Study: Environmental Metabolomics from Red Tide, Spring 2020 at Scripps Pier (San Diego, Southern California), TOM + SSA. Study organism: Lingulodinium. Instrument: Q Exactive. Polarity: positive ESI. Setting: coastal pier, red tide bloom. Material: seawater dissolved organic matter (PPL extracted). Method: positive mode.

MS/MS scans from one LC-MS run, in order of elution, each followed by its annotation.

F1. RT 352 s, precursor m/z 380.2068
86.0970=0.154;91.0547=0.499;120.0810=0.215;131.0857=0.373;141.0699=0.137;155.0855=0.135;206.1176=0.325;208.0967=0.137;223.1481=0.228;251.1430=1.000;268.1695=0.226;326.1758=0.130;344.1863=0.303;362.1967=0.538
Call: Likely formula C20H29NO6 ([M+H]+, ion C20H30NO6+).
Peaks: 362.1967 = C20H28NO5+ (loss of H2O); 344.1863 = C20H26NO4+ (loss of 2 H2O); 326.1758 = C20H24NO3+ (loss of 3 H2O); 268.1695 = C18H22NO+ (loss of C2H8O5); 251.1430 = C18H19O+ (loss of C2H11NO5); 223.1481 = C17H19+ (loss of C3H11NO6); 208.0967 = C11H14NO3+ (loss of C9H16O3); 206.1176 = C12H16NO2+ (loss of C8H14O4); 155.0855 = C12H11+; 141.0699 = C11H9+; 131.0857 = C10H11+; 120.0810 = C8H10N+; 91.0547 = C7H7+; 86.0970 = C5H12N+

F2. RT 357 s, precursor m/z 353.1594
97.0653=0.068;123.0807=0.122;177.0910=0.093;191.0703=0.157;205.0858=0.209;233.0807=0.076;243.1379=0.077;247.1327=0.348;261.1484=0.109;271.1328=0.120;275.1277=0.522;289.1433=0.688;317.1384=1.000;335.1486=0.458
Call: Likely formula C18H24O7 ([M+H]+, ion C18H25O7+).
Peaks: 335.1486 = C18H23O6+ (loss of H2O); 317.1384 = C18H21O5+ (loss of 2 H2O); 289.1433 = C17H21O4+ (loss of CH2O2 + H2O); 275.1277 = C16H19O4+ (loss of C2H6O3); 271.1328 = C17H19O3+ (loss of CH6O4); 261.1484 = C16H21O3+ (loss of C2H4O4); 247.1327 = C15H19O3+ (loss of C3H6O4); 243.1379 = C16H19O2+ (loss of C2H6O5); 233.0807 = C13H13O4+ (loss of C5H12O3); 205.0858 = C12H13O3+ (loss of C6H12O4); 191.0703 = C11H11O3+ (loss of C7H14O4); 177.0910 = C11H13O2+ (loss of C7H12O5); 123.0807 = C8H11O+; 97.0653 = C6H9O+

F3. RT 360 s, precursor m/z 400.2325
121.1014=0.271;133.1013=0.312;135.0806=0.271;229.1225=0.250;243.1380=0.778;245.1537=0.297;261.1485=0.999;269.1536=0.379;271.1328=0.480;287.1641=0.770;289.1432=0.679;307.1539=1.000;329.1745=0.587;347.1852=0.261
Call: Likely formula C20H30O7 ([M+NH4]+, ion C20H34NO7+).
Peaks: 347.1852 = C20H27O5+ (loss of 2 H2O + NH3); 329.1745 = C20H25O4+ (loss of H9NO3); 307.1539 = C17H23O5+ (loss of C3H11NO2); 289.1432 = C17H21O4+ (loss of C3H13NO3); 287.1641 = C18H23O3+ (loss of C2H11NO4); 271.1328 = C17H19O3+ (loss of C3H15NO4); 269.1536 = C18H21O2+ (loss of C2H13NO5); 135.0806 = C9H11O+; 133.1013 = C10H13+; 121.1014 = C9H13+

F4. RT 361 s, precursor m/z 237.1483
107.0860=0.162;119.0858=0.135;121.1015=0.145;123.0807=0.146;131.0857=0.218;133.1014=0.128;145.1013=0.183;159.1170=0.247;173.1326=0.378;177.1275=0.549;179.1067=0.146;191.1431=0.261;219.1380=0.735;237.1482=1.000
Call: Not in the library, but it fragments like parthenolide (C=C1C(=O)OC2C1CCC(C)=CCCC1(C)OC21) offset by -12.0000 = -C. Ion C14H21O3+, neutral C14H20O3. The link is tentative.
Peaks: 237.1482 = precursor; 219.1380 = C14H19O2+ (loss of H2O); 191.1431 = C13H19O+ (loss of CH2O2); 179.1067 = C11H15O2+ (loss of C3H6O); 177.1275 = C12H17O+ (loss of C2H4O2); 173.1326 = C13H17+ (loss of CH2O2 + H2O); 159.1170 = C12H15+ (loss of C2H6O3); 145.1013 = C11H13+ (loss of C3H8O3); 133.1014 = C10H13+ (loss of C4H8O3); 131.0857 = C10H11+ (loss of C4H10O3); 123.0807 = C8H11O+ (loss of C6H10O2); 121.1015 = C9H13+ (loss of C5H8O3); 119.0858 = C9H11+ (loss of C5H10O3); 107.0860 = C8H11+ (loss of C6H10O3)

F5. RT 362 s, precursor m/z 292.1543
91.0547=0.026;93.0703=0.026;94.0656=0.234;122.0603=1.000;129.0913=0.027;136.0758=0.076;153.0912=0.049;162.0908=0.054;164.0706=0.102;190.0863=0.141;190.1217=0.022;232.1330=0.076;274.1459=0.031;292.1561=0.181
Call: Ion formula C16H22NO4+; adduct and structure open.
Peaks: 292.1561 = precursor; 232.1330 = C14H18NO2+ (loss of C2H4O2); 190.0863 = C11H12NO2+ (loss of C5H10O2); 164.0706 = C9H10NO2+ (loss of C7H12O2); 162.0908 = C10H12NO+ (loss of C6H10O3); 153.0912 = C9H13O2+ (loss of C7H9NO2); 136.0758 = C8H10NO+ (loss of C8H12O3); 122.0603 = C7H8NO+ (loss of C9H14O3); 94.0656 = C6H8N+ (loss of C10H14O4)

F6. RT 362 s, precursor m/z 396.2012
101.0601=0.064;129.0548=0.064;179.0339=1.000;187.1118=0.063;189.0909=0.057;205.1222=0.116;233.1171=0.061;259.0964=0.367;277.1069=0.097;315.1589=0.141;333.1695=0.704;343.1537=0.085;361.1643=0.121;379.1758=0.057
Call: Ion formula C20H30NO7+; adduct and structure open.
Peaks: 379.1758 = C20H27O7+ (loss of NH3); 361.1643 = C20H25O6+ (loss of H2O + NH3); 343.1537 = C20H23O5+ (loss of 2 H2O + NH3); 333.1695 = C19H25O5+ (loss of CH5NO2); 315.1589 = C19H23O4+ (loss of CH7NO3); 277.1069 = C15H17O5+ (loss of C5H13NO2); 233.1171 = C14H17O3+ (loss of C6H13NO4); 205.1222 = C13H17O2+ (loss of C7H13NO5); 189.0909 = C12H13O2+; 187.1118 = C13H15O+; 179.0339 = C9H7O4+; 129.0548 = C6H9O3+; 101.0601 = C5H9O2+

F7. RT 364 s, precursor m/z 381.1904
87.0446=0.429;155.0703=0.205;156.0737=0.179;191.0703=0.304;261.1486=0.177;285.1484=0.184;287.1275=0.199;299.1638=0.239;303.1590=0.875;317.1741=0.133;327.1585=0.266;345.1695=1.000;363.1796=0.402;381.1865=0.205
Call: Likely formula C20H28O7 ([M+H]+, ion C20H29O7+).
Peaks: 363.1796 = C20H27O6+ (loss of H2O); 345.1695 = C20H25O5+ (loss of 2 H2O); 327.1585 = C20H23O4+ (loss of 3 H2O); 317.1741 = C19H25O4+ (loss of CH2O2 + H2O); 303.1590 = C18H23O4+ (loss of C2H6O3); 299.1638 = C19H23O3+ (loss of CH6O4); 287.1275 = C17H19O4+ (loss of C3H10O3); 285.1484 = C18H21O3+ (loss of C2H8O4); 261.1486 = C16H21O3+ (loss of C4H8O4); 191.0703 = C11H11O3+ (loss of C9H18O4); 155.0703 = C8H11O3+; 87.0446 = C4H7O2+

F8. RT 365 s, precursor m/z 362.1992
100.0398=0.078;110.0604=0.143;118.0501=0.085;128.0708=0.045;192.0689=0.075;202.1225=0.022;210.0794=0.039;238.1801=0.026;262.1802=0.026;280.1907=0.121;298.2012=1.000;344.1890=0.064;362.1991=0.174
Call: Formula only (level 4): C17H31NO5S, [M+H]+.
Peaks: 362.1991 = precursor; 344.1890 = C17H30NO4S+ (loss of H2O); 298.2012 = C16H28NO4+ (loss of CH4OS); 280.1907 = C16H26NO3+ (loss of CH6O2S); 192.0689 = C7H14NO3S+ (loss of C10H18O2); 128.0708 = C6H10NO2+; 118.0501 = C4H8NO3+; 110.0604 = C6H8NO+; 100.0398 = C4H6NO2+
